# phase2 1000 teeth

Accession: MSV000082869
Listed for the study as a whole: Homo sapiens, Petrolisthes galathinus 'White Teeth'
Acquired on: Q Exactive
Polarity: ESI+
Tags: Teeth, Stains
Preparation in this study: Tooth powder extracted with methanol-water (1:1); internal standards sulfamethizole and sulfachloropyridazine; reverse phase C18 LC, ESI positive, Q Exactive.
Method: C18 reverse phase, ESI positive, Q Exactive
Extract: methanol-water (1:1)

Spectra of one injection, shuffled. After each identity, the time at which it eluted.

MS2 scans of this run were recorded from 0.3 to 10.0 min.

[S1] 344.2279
87.0440:3 89.0597:100 [C4H9O2+ from *CCOCCO] 107.0702:2 133.0858:75 [C6H13O3+ from *CCOCCOCCO] 177.1120:19 [C8H17O4+ from *CCOCCOCCOCCO] 221.1383:3 239.1488:4 283.1744:4 327.2009:42 [C14H31O8+]
[S2] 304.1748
87.0679:2 100.0756:41 [C5H10NO+] 112.0756:3 [C6H10NO+] 113.0596:19 [C6H9O2+] 114.0913:4 [C6H12NO+] 130.0862:1 158.1175:1 286.1635:2 [C14H24NO5+] 304.1748:100 [C14H26NO6+ (precursor)]
[S3] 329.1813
84.0444:12 [C4H6NO+] 86.0964:46 [C5H12N+] 87.0553:11 [C3H7N2O+] 105.0658:100 [C3H9N2O2+] 129.0660:6 [C5H9N2O2+] 129.1015:3 141.0655:5 [C6H9N2O2+] 197.1283:48 [C10H17N2O2+] 200.1396:3 201.1230:3 225.1232:17 [C11H17N2O3+] 284.1607:4 311.1706:13 [C14H23N4O4+] 312.1546:15 [C14H22N3O5+]
[S4] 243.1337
81.0700:4 [C6H9+] 84.0444:46 [C4H6NO+] 85.0477:5 86.0964:100 [C5H12N+] 87.0997:12 102.0913:48 [C5H12NO+] 123.1167:16 [C9H15+] 129.0657:22 [C5H9N2O2+] 141.0657:12 [C6H9N2O2+] 193.1384:7 197.1283:88 [C10H17N2O2+] 198.1317:38 225.1234:41 [C11H17N2O3+] 226.1266:5
[S5] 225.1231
84.0444:57 [C4H6NO+] 86.0964:100 [C5H12N+] 113.0708:2 129.0657:9 [C5H9N2O2+] 141.0657:10 [C6H9N2O2+] 183.0762:7 [C8H11N2O3+] 197.1282:43 [C10H17N2O2+] 225.1238:8 [C11H17N2O3+ (precursor)]
[S6] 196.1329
116.9684:1 120.0806:10 [C8H10N+] 132.0804:2 [C9H10N+] 133.0884:12 134.0963:19 [C9H12N+] 148.0758:2 151.0500:1 151.0989:14 [C9H13NO+•] 152.1069:6 [C9H14NO+] 160.1120:7 [C11H14N+] 178.0870:2 178.1224:25 [C11H16NO+] 179.0940:12 196.1328:100 [C11H18NO2+ (precursor)]
[S7] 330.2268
76.0759:8 [C3H10NO+] 81.0700:6 [C6H9+] 84.0808:6 [C5H10N+] 86.0964:4 115.0388:5 [C5H7O3+] 116.1069:100 [C6H14NO+] 120.0808:3 123.1167:25 [C9H15+] 142.1225:4 [C8H16NO+] 330.2269:57 [C17H32NO5+ (precursor)]
[S8] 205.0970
113.0596:21 114.0630:37 118.0649:7 [C8H8N+] 132.0806:4 [C9H10N+] 144.0807:11 [C10H10N+] 146.0599:70 [C9H8NO+] 159.0915:7 [C10H11N2+] 170.0598:4 [C11H8NO+] 188.0704:100 [C11H10NO2+] 205.0947:3 [C11H13N2O2+ (precursor)]
[S9] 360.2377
81.0699:6 [C6H9+] 84.0808:6 [C5H10N+] 99.0439:3 [C5H7O2+] 102.0912:24 [C5H12NO+] 106.0862:7 [C4H12NO2+] 110.0712:3 115.0388:5 [C5H7O3+] 123.1167:20 [C9H15+] 146.1174:69 [C7H16NO2+] 159.0650:12 [C7H11O4+] 172.1331:3 [C9H18NO2+] 220.1179:9 [C9H18NO5+] 260.1489:23 [C12H22NO5+] 360.2378:100 [C18H34NO6+ (precursor)]
[S10] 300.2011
76.0395:7 84.0444:15 86.0964:44 89.0597:100 [C4H9O2+] 116.0706:7 129.0658:6 133.0858:64 [C6H13O3+] 141.0657:6 177.1120:21 195.1226:5 [C8H19O5+] 197.1283:68 225.1233:15 239.1492:5 [C10H23O6+] 283.1746:58 [C12H27O7+]
[S11] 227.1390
86.0601:46 [C4H8NO+] 86.0964:74 [C5H12N+] 114.0548:4 [C5H8NO2+] 114.0912:2 124.1119:4 [C8H14N+] 153.1385:32 [C9H17N2+] 181.1334:42 [C10H17N2O+] 182.1172:2 199.1439:9 [C10H19N2O2+] 209.1283:11 [C11H17N2O2+] 227.1390:100 [C11H19N2O3+ (precursor)]
[S12] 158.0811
83.0491:4 [C5H7O+] 84.0444:24 [C4H6NO+] 97.0075:6 98.0600:100 [C5H8NO+] 106.9919:8 112.0758:11 [C6H10NO+] 113.0594:4 116.0705:17 [C5H10NO2+] 125.0024:14 126.0549:20 [C6H8NO2+] 130.0863:4 [C6H12NO2+] 140.0163:10 140.1068:3 158.0813:33 [C7H12NO3+ (precursor)]
[S13] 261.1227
86.0600:41 [C4H8NO+] 113.0595:3 120.0807:100 [C8H10N+] 127.0752:3 158.0962:2 160.1120:3 [C11H14N+] 170.0685:4 170.0962:7 [C12H12N+] 187.1227:20 [C12H15N2+] 199.0962:5 215.1178:28 [C13H15N2O+] 233.1282:12 243.1120:4 261.1229:71 [C14H17N2O3+ (precursor)]
[S14] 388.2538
87.0440:4 [C4H7O2+] 89.0596:100 [C4H9O2+ from *CCOCCO] 133.0858:73 [C6H13O3+ from *CCOCCOCCO] 136.0756:3 177.1120:24 [C8H17O4+ from *CCOCCOCCOCCO] 221.1383:3 283.1745:4 [C12H27O7+ from *OCCOCCOCCOCCOCCOCCO] 327.2010:3 371.2273:33 [C16H35O9+]
[S15] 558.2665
112.0868:6 [C5H10N3+] 115.0865:7 [C5H11N2O+] 136.0757:56 [C8H10NO+] 138.0661:5 [C6H8N3O+] 140.0817:9 [C6H10N3O+] 155.0814:9 [C7H11N2O2+] 172.1079:5 [C7H14N3O2+] 197.1032:47 [C8H13N4O2+] 214.1297:16 [C8H16N5O2+] 232.1404:15 [C8H18N5O3+] 345.1443:8 [C18H21N2O5+] 360.1666:5 [C17H22N5O4+] 395.2035:17 [C17H27N6O5+] 558.2667:100 [C26H36N7O7+ (precursor)]
[S16] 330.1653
84.0444:18 [C4H6NO+] 86.0964:49 [C5H12N+] 88.0393:10 [C3H6NO2+] 106.0498:100 [C3H8NO3+] 129.0657:7 [C5H9N2O2+] 141.0657:7 [C6H9N2O2+] 197.1283:65 [C10H17N2O2+] 201.1235:3 225.1232:12 [C11H17N2O3+] 229.1544:5 [C11H21N2O3+] 312.1544:12 [C14H22N3O5+]

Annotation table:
S1 (344.2279): heptaethylene glycol, OCCOCCOCCOCCOCCOCCOCCO; C14H30O8, [M+NH4]+. No standard was run. Class: Organooxygen compounds. Elutes at 1.8 min.
Possible structures for C14H30O8 [M+NH4]+ (probability): heptaethylene glycol, OCCOCCOCCOCCOCCOCCOCCO: 96% | not listed: 4%
S2 (304.1748): Ion formula probably C14H26NO6+. Elutes at 2.1 min.
Possible structures for C14H22O6 [M+NH4]+ (probability): C=C(C)C(=O)OCCOCCOCCOC(=O)C(=C)C: 12% | not listed: 88%
S3 (329.1813): Likely formula C14H24N4O5 ([M+H]+, ion C14H25N4O5+). Elutes at 1.1 min.
Possible structures for C14H24N4O5 [M+H]+ (probability): CC(C)CC(NC(=O)C1CCC(=O)N1)C(=O)NC(CO)C(N)=O (in silico): 19% | not listed: 81%
S4 (243.1337): Likely formula C11H18N2O4 ([M+H]+, ion C11H19N2O4+). Class: Carboxylic acids and derivatives. Elutes at 1.6 min.
Possible structures for C11H18N2O4 [M+H]+ (probability): 3-(5-butan-2-yl-3,6-dioxopiperazin-2-yl)propanoic acid, CCC(C)C1NC(=O)C(CCC(=O)O)NC1=O: 7% | PyroglutamylIsoleucine, CCC(C)C(NC(=O)C1CCC(=O)N1)C(=O)O: 6% | Pyroglutamylleucine, CC(C)CC(NC(=O)C1CCC(=O)N1)C(=O)O: 5% | not listed: 82%
S5 (225.1231): Ion formula C11H17N2O3+; adduct and structure open. Class: Carboxylic acids and derivatives. Elutes at 1.4 min.
S6 (196.1329): Neutral formula C11H17NO2 ([M+H]+); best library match 2,2'-[(4-Methylphenyl)imino]diethanol, SMILES Cc1ccc(N(CCO)CCO)cc1. Elutes at 0.9 min.
S7 (330.2268): Likely formula C17H31NO5 ([M+H]+, ion C17H32NO5+). Class: Fatty Acyls. Elutes at 2.0 min.
Possible structures for C17H31NO5 [M+H]+ (probability): COCCN1C(C)(C)CC(OC(=O)CCCC(=O)O)CC1(C)C (in silico): 9% | COCCN1C(C)(C)CC(OC(=O)CCC(=O)OC)CC1(C)C (in silico): 6% | not listed: 85%
S8 (205.0970): C11H12N2O2, seen as [M+H]+. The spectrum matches Tryptophan, C(N)(Cc1c[nH]c2ccccc12)C(=O)O (MSI level 2). The isomer O=C(O)CNCc1c[nH]c2ccccc12 fits about as well. Elutes at 0.8 min.
S9 (360.2377): Likely formula C18H33NO6 ([M+H]+, ion C18H34NO6+). Elutes at 1.9 min.
Possible structures for C18H33NO6 [M+H]+ (probability): COC(=O)CCC(=O)OC1CC(C)(C)N(OCC(C)(C)O)C(C)(C)C1: 4% | CC(C)(O)CON1C(C)(C)CC(OC(=O)CCCC(=O)O)CC1(C)C: 3% | CC1(C)CC(O)CC(C)(C)N1CCOCCOC(=O)CCCC(=O)O (in silico): 3% | not listed: 90%
S10 (300.2011): Ion formula C12H30NO7+; adduct and structure open. Elutes at 1.5 min.
S11 (227.1390): Likely formula C11H18N2O3 ([M+H]+, ion C11H19N2O3+). Class: Carboxylic acids and derivatives. Elutes at 1.6 min.
Possible structures for C11H18N2O3 [M+H]+ (probability): CC(C)CC1NC(=O)C2C(O)CCN2C1=O: 27% | cyclo(L-Leu-L-4-Hyp), CC(C)CC1NC(=O)C2CC(O)CN2C1=O: 12% | cyclo(2-Hydroxy-Pro-Leu), CC(C)CC1NC(=O)C2(O)CCCN2C1=O: 9% | CCC(C)C1NC(=O)C2C(O)CCN2C1=O: 6% | CC(C)CC1N=C(O)C2CCC(O)N2C1=O: 6% | not listed: 40%
S12 (158.0811): Ion formula C7H12NO3+; adduct and structure open. Elutes at 0.9 min.
S13 (261.1227): [M+H]+ of C14H16N2O3. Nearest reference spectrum cyclo(-L-Phe-D-6-Hyp), O=C1C(Cc2ccccc2)NC(=O)C2(O)CCCN12; the fit is partial, so an isomer is as likely. Belongs to Organic acids and derivatives / Carboxylic acids and derivatives. Elutes at 1.8 min.
S14 (388.2538): Octaethylene glycol, OCCOCCOCCOCCOCCOCCOCCOCCO; C16H34O9, [M+NH4]+. No standard was run. Class: Organooxygen compounds. Elutes at 1.9 min.
Possible structures for C16H34O9 [M+NH4]+ (probability): Octaethylene glycol, OCCOCCOCCOCCOCCOCCOCCOCCO: 91% | not listed: 9%
S15 (558.2665): Likely formula C26H35N7O7 ([M+H]+, ion C26H36N7O7+). Class: Polypeptides. Elutes at 1.0 min.
Possible structures for C26H35N7O7 [M+H]+ (probability): N=C(N)NCCCC(NC(=O)CN)C(=O)NC(Cc1ccc(O)cc1)C(=O)NC(Cc1ccc(O)cc1)C(=O)O (in silico): 13% | not listed: 87%
S16 (330.1653): Ion formula C14H24N3O6+; adduct and structure open. Class: Carboxylic acids and derivatives. Elutes at 1.3 min.
Possible structures (probability): Glu-Leu-Ser, CC(C)CC(NC(=O)C(N)CCC(=O)O)C(=O)NC(CO)C(=O)O as [M+H-H2O]+: 12% | CC(C)CC(NC(=O)C1CCC(=O)N1)C(=O)NC(CO)C(=O)O as [M+H]+ (in silico): 7% | Glu-Ile-Ser, CCC(C)C(NC(=O)C(N)CCC(=O)O)C(=O)NC(CO)C(=O)O as [M+H-H2O]+: 4% | not listed: 77%
